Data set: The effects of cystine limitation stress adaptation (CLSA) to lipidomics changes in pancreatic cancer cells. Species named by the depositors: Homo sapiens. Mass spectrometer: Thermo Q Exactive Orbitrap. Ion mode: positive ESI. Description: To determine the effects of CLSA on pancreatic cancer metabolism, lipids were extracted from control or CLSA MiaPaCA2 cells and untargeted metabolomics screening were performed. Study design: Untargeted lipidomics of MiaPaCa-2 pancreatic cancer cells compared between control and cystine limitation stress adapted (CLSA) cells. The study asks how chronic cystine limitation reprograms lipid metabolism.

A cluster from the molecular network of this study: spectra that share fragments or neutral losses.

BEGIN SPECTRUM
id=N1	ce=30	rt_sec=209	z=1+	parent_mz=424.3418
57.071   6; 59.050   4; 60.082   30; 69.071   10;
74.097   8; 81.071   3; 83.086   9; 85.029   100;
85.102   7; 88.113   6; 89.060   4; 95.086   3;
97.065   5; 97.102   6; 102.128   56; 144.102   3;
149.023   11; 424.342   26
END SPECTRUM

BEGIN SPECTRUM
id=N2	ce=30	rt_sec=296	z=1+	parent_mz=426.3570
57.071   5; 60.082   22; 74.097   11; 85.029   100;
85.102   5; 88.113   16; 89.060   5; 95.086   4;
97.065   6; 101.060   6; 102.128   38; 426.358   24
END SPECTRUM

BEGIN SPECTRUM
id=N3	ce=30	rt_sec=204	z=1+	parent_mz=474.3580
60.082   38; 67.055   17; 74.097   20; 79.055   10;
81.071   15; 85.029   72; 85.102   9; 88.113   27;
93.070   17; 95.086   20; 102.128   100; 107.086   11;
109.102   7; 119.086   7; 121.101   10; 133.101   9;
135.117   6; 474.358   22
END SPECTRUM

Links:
N2 vs N1: delta m/z 2.015, +H2
N3 vs N2: delta m/z 48.001, +C4

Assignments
N2: Diagnostic: 85.029 acylcarnitine marker, 60.082 protonated trimethylamine. Tentative: CAR 18:1 (C25H47NO4, [M+H]+). (acylcarnitine)
N1: Fragment formulas: 102.128 C6H16N+, 85.029 C4H5O2+. Ion formula C25H46NO4+; adduct and structure open. Class: Fatty Acyls. Estimated probability 1.00.
N3: Ion formula C29H48NO4+; adduct and structure open. Class: Fatty Acyls.
